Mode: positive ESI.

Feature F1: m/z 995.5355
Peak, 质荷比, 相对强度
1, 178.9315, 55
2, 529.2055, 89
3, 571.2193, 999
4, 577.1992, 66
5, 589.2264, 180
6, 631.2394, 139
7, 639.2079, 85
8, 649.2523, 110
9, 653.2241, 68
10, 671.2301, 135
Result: No annotation. It comes off at 490 s.

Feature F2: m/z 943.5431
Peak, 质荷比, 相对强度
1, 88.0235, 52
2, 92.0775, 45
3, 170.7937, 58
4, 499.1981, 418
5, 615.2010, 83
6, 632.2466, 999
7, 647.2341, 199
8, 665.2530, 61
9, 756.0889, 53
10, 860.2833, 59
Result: No confident match or formula. It comes off at 496 s.

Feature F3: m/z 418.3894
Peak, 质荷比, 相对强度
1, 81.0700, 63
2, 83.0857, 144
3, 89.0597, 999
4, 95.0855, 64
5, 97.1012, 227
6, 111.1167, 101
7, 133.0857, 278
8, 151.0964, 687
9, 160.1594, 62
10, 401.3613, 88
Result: Fragments: 151.0964 C6H15O4+, 97.1012 C7H13+, 83.0857 C6H11+. C24H52NO4+; most likely C24H48O4 as [M+NH4]+. No structure assigned. Likely class: Organooxygen compounds. It comes off at 509 s.
Possible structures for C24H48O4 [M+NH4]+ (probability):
  44% 2-[2-[2-[(Z)-octadec-9-enoxy]ethoxy]ethoxy]ethanol, CCCCCCCCC=CCCCCCCCCOCCOCCOCCO
  56% none of these

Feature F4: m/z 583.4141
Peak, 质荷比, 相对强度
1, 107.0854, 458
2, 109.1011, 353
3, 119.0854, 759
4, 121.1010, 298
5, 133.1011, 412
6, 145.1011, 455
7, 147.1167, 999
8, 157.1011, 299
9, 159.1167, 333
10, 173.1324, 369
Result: Fragments: 147.1167 C11H15+, 119.0854 C9H11+. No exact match. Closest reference: Astaxanthin, CC(C=CC=C(C)C=CC1C(C)C(=O)C(=O)CC1(C)C)=CC=CC=C(C)C=CC=C(C)C=CC1C(C)C(=O)C(=O)CC1(C)C ([M+H]+ 597.3938), shifted by -13.9793 (+H2 -O). (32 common, 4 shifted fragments) Ion C40H55O3+, neutral C40H54O3. Reads as a carbonyl reduced to CH2. The link is tentative. It comes off at 515 s.

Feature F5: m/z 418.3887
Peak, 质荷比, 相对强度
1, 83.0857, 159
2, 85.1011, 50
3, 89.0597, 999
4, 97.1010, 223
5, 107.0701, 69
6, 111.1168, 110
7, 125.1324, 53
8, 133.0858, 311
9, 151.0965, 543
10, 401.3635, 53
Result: Fragments: 151.0965 C6H15O4+, 97.1010 C7H13+, 83.0857 C6H11+. C24H52NO4+; most likely C24H48O4 as [M+NH4]+. No structure assigned. Likely class: Organooxygen compounds. It comes off at 515 s.
Possible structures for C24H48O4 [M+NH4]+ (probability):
  44% 2-[2-[2-[(Z)-octadec-9-enoxy]ethoxy]ethoxy]ethanol, CCCCCCCCC=CCCCCCCCCOCCOCCOCCO
  56% none of these

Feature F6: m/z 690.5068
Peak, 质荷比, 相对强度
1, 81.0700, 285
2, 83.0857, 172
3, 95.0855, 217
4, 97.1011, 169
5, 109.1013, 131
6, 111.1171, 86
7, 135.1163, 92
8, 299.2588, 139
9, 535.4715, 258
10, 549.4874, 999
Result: Fragments: 549.4874 C35H65O4+, 535.4715 C34H63O4+, 97.1011 C7H13+, 95.0855 C7H11+, 83.0857 C6H11+, 81.0700 C6H9+. The ion is C37H73NO8P+. Likely class: Glycerophospholipids. It comes off at 521 s.

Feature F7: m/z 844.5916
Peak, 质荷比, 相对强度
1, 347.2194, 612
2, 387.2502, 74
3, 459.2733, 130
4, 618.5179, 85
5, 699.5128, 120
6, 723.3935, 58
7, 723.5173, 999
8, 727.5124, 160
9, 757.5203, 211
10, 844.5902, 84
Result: No confident match or formula. It comes off at 533 s.

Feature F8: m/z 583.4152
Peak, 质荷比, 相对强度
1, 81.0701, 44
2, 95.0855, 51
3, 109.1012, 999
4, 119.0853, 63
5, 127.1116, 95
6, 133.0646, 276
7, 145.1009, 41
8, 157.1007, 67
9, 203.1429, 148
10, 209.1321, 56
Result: The ion is C40H55O3+. It comes off at 539 s.

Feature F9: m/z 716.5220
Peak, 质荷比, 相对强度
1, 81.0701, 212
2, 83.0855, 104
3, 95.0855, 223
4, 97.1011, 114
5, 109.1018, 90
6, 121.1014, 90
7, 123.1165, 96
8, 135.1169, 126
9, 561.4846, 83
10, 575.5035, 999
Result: Peaks explained: 575.5035 C37H67O4+, 95.0855 C7H11+, 81.0701 C6H9+. Level 3: PE 34:2 | C39H74NO8P | [M+H]+. It comes off at 540 s.

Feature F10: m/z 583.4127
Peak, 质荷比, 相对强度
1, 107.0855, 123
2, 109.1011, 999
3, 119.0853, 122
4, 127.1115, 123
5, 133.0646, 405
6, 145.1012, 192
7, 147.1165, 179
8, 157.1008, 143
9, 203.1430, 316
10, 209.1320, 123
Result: Peaks explained: 203.1430 C14H19O+, 145.1012 C11H13+, 133.0646 C9H9O+, 109.1011 C8H13+. C40H55O3+; most likely C40H54O3 as [M+H]+. No structure assigned. Likely class: Prenol lipids. It comes off at 542 s.
Possible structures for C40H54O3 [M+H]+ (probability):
  10% CC(C#CC1=C(C)CC(O)CC1(C)C)=CC=CC(C)=CC=CC=C(C)C=CC=C(C)C=CC(=O)C1(C)CC(O)CC1(C)C (in silico)
  6% CC(C=CC=C(C)C=CC1=C(C)C(=O)CCC1(C)C)=CC=CC=C(C)C=CC=C(C)C=CC1C(C)C(=O)C(O)CC1(C)C
  84% none of these

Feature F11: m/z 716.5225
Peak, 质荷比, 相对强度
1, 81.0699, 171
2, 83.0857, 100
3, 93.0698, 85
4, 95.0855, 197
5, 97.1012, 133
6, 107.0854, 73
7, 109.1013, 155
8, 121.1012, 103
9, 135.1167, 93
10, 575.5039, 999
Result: Main product ions: 575.5039 C37H67O4+, 95.0855 C7H11+, 81.0699 C6H9+. PE 34:2, C39H74NO8P, [M+H]+; phosphatidylethanolamine by its class-specific fragments. It comes off at 546 s.

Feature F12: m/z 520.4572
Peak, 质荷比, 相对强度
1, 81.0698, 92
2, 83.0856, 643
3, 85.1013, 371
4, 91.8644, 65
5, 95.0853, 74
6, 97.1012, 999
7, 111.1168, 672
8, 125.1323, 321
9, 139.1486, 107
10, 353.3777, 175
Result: C29H62NO6+; most likely C29H58O6 as [M+NH4]+. No structure assigned. It comes off at 551 s.

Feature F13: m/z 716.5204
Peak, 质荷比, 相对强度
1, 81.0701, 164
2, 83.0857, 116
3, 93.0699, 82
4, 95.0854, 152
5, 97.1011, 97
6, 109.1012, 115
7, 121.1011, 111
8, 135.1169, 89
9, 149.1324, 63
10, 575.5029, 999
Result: Main product ions: 575.5029 C37H67O4+, 95.0854 C7H11+, 81.0701 C6H9+. Lipid: PE 34:2 (C39H74NO8P, [M+H]+). Only the total of carbons and double bonds is known. It comes off at 552 s.

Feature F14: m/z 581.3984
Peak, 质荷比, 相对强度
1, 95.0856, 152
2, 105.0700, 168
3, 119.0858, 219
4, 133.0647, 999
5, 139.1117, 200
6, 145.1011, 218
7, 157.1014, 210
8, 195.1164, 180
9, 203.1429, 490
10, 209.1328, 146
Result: Fragments: 203.1429 C14H19O+, 157.1014 C12H13+, 145.1011 C11H13+, 139.1117 C9H15O+, 133.0647 C9H9O+, 119.0858 C9H11+. C40H53O3+; most likely C40H52O3 as [M+H]+. No structure assigned. Likely class: Prenol lipids. It comes off at 555 s.
Possible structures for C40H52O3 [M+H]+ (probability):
  15% Phoenicoxanthin, CC(C=CC=C(C)C=CC1=C(C)C(=O)CCC1(C)C)=CC=CC=C(C)C=CC=C(C)C=CC1=C(C)C(=O)C(O)CC1(C)C
  85% none of these

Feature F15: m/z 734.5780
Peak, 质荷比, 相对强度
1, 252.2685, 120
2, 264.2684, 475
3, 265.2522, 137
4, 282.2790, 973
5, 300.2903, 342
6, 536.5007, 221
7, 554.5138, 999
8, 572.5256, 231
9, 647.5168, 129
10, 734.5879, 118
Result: Fragment formulas: 554.5138 C34H68NO4+, 282.2790 C18H36NO+, 264.2684 C18H34N+. C40H80NO10+; most likely C40H79NO10 as [M+H]+. No structure assigned. It comes off at 556 s.

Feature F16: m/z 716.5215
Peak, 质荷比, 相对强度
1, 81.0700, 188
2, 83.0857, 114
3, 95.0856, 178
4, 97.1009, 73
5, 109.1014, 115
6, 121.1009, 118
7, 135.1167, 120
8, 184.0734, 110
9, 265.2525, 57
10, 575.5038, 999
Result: Assigned ions: 575.5038 C37H67O4+, 135.1167 C10H15+, 121.1009 C9H13+, 109.1014 C8H13+, 95.0856 C7H11+, 81.0700 C6H9+. The ion is C39H75NO8P+. Likely class: Glycerophospholipids. It comes off at 558 s.

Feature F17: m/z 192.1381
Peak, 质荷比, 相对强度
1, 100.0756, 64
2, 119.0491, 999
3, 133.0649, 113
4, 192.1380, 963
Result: Assigned ions: 133.0649 C9H9O+, 119.0491 C8H7O+, 100.0756 C5H10NO+. The ion is C12H18NO+. Likely class: Benzene and substituted derivatives. It comes off at 571 s.

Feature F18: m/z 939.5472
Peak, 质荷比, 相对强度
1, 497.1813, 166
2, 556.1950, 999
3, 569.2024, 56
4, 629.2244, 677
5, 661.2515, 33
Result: No confident match or formula. It comes off at 575 s.

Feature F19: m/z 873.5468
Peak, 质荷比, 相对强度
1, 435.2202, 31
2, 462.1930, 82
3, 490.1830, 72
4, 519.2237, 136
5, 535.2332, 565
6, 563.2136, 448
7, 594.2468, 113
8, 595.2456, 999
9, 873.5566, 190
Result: Unknown. It comes off at 575 s.

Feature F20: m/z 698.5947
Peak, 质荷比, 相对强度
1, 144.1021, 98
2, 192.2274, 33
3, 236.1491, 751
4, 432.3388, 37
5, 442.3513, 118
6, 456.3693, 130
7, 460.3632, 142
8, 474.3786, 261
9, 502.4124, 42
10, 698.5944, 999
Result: Fragments: 474.3786 C26H52NO6+, 236.1491 C10H22NO5+. [M+H]+ of DGTS 31:0, C41H79NO7 (rule-based lipid annotation). Only the total of carbons and double bonds is known. It comes off at 577 s.

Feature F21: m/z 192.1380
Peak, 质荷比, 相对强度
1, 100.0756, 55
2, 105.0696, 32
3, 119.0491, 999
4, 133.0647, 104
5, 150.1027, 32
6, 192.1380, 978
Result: Fragment formulas: 133.0647 C9H9O+, 119.0491 C8H7O+, 100.0756 C5H10NO+. The ion is C12H18NO+. Likely class: Benzene and substituted derivatives. It comes off at 577 s.

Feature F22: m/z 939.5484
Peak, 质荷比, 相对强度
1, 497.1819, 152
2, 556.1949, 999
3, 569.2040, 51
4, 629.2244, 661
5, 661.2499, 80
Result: No annotation. It comes off at 580 s.

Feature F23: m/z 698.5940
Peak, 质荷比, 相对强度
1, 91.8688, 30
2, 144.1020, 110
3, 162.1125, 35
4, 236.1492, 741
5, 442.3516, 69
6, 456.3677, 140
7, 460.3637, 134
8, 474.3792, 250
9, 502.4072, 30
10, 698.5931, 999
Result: Peaks explained: 474.3792 C26H52NO6+, 460.3637 C25H50NO6+, 456.3677 C26H50NO5+, 236.1492 C10H22NO5+. [M+H]+ of DGTS 31:0, C41H79NO7 (rule-based lipid annotation). It comes off at 582 s.

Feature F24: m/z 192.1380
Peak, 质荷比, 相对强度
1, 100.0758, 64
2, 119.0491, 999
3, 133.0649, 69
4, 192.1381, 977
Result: Assigned ions: 133.0649 C9H9O+, 119.0491 C8H7O+, 100.0758 C5H10NO+. The ion is C12H18NO+. Likely class: Benzene and substituted derivatives. It comes off at 582 s.

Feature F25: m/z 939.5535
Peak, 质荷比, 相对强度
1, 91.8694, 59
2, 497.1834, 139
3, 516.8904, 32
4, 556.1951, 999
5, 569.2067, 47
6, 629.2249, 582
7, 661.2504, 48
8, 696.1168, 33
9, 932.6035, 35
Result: Unassigned. It comes off at 583 s.

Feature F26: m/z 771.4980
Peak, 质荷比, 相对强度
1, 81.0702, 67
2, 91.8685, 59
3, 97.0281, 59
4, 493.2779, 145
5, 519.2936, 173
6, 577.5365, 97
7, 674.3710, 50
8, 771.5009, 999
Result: No annotation. It comes off at 584 s.

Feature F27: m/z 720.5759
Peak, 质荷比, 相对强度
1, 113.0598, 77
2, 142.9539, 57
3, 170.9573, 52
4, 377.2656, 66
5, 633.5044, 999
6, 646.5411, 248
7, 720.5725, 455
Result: Best ion formula, uncertain: C41H79NNaO7+. It comes off at 587 s.

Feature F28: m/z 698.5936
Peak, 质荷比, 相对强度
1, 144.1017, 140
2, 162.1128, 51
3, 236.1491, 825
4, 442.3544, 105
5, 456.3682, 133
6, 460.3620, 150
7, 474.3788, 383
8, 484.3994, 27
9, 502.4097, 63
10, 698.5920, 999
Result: Main product ions: 474.3788 C26H52NO6+, 460.3620 C25H50NO6+, 236.1491 C10H22NO5+, 144.1017 C7H14NO2+. [M+H]+ of DGTS 31:0, C41H79NO7 (rule-based lipid annotation). It comes off at 587 s.

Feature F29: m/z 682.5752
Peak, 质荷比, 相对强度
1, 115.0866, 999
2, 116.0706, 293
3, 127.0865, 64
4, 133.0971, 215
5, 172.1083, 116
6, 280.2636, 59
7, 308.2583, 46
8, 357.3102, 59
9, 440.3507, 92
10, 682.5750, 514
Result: C39H76N3O6+; most likely C39H75N3O6 as [M+H]+. No structure assigned. It comes off at 591 s.
Possible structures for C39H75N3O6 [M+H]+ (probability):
  21% CC(C)CCCCCCCCCCCC(=O)OC(CCCCCCCCCCCC(C)C)CC(=O)NCC(=O)NC(CCCN)C(=O)O (in silico)
  79% none of these

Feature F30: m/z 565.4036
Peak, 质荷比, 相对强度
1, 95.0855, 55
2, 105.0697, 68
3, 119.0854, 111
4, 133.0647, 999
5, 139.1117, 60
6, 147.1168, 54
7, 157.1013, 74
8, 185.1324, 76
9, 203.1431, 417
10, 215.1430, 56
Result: Main product ions: 203.1431 C14H19O+, 185.1324 C14H17+, 133.0647 C9H9O+, 119.0854 C9H11+. Neutral formula C40H52O2 ([M+H]+); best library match Canthaxanthin (Euglenanone), SMILES CC(C=CC=C(C)C=CC1=C(C)C(=O)CCC1(C)C)=CC=CC=C(C)C=CC=C(C)C=CC1=C(C)C(=O)CCC1(C)C. It comes off at 592 s.

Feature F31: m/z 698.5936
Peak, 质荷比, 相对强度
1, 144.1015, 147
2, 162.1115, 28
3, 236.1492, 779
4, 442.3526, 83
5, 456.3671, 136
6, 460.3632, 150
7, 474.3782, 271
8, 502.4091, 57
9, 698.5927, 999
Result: Fragment formulas: 474.3782 C26H52NO6+, 460.3632 C25H50NO6+, 456.3671 C26H50NO5+, 442.3526 C25H48NO5+, 236.1492 C10H22NO5+, 144.1015 C7H14NO2+. Level 3: DGTS 31:0 | C41H79NO7 | [M+H]+. Sum composition; the individual chains are not resolved. It comes off at 593 s.

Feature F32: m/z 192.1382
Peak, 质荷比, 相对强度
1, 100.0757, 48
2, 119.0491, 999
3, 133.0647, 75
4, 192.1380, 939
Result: Main product ions: 133.0647 C9H9O+, 119.0491 C8H7O+, 100.0757 C5H10NO+. The ion is C12H18NO+. It comes off at 595 s.

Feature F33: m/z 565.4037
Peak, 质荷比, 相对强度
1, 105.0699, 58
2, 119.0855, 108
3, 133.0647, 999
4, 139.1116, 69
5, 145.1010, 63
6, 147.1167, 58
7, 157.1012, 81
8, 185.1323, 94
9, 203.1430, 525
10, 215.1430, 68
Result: Fragments: 203.1430 C14H19O+, 185.1323 C14H17+, 133.0647 C9H9O+, 119.0855 C9H11+. Putatively Canthaxanthin (Euglenanone) (C40H52O2, [M+H]+): CC(C=CC=C(C)C=CC1=C(C)C(=O)CCC1(C)C)=CC=CC=C(C)C=CC=C(C)C=CC1=C(C)C(=O)CCC1(C)C. It comes off at 597 s.

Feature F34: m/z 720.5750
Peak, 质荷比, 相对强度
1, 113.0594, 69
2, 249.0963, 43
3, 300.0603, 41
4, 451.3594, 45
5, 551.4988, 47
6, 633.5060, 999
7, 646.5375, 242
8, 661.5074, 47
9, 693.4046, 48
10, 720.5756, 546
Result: Best ion formula, uncertain: C41H79NNaO7+. It comes off at 600 s.

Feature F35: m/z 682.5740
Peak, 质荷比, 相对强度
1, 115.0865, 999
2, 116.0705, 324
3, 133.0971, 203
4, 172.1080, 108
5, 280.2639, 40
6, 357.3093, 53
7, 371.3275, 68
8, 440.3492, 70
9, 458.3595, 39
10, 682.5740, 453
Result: Assigned ions: 440.3492 C24H46N3O4+, 371.3275 C21H43N2O3+, 172.1080 C7H14N3O2+, 133.0971 C5H13N2O2+, 116.0705 C5H10NO2+, 115.0865 C5H11N2O+. C39H76N3O6+; most likely C39H75N3O6 as [M+H]+. No structure assigned. Likely class: Carboxylic acids and derivatives. It comes off at 601 s.
Possible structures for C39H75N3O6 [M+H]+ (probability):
  21% CC(C)CCCCCCCCCCCC(=O)OC(CCCCCCCCCCCC(C)C)CC(=O)NCC(=O)NC(CCCN)C(=O)O (in silico)
  79% none of these

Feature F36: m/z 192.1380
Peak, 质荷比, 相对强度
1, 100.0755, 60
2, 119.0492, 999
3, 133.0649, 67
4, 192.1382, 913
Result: Peaks explained: 133.0649 C9H9O+, 119.0492 C8H7O+. The ion is C12H18NO+. Likely class: Benzene and substituted derivatives. It comes off at 604 s.

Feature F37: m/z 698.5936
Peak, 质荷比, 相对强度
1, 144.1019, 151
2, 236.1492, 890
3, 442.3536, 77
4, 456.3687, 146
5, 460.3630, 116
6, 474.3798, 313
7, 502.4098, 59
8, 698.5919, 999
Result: Fragment formulas: 474.3798 C26H52NO6+, 460.3630 C25H50NO6+, 456.3687 C26H50NO5+, 442.3536 C25H48NO5+, 236.1492 C10H22NO5+, 144.1019 C7H14NO2+. DGTS 31:0, C41H79NO7, [M+H]+; DGTS or DGTA betaine lipid by its class-specific fragments. Sum composition; the individual chains are not resolved. It comes off at 604 s.

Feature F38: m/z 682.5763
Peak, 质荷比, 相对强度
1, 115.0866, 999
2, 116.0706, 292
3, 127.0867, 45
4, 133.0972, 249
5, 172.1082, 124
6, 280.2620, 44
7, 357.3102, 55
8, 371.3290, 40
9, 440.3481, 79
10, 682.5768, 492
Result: Fragments: 440.3481 C24H46N3O4+, 357.3102 C20H41N2O3+, 172.1082 C7H14N3O2+, 133.0972 C5H13N2O2+, 116.0706 C5H10NO2+, 115.0866 C5H11N2O+. C39H76N3O6+; most likely C39H75N3O6 as [M+H]+. No structure assigned. Likely class: Carboxylic acids and derivatives. It comes off at 604 s.
Possible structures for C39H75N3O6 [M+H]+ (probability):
  21% CC(C)CCCCCCCCCCCC(=O)OC(CCCCCCCCCCCC(C)C)CC(=O)NCC(=O)NC(CCCN)C(=O)O (in silico)
  79% none of these

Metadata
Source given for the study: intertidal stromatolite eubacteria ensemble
MS platform: Q Exactive
Preparation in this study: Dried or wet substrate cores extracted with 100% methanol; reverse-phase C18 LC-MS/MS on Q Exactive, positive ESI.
Core depth: bottom
Material: stromatolite substrate core
Method: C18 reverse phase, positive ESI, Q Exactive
Time: day 2
Extract: methanol (100%)
Setting: Lower of pool
Study: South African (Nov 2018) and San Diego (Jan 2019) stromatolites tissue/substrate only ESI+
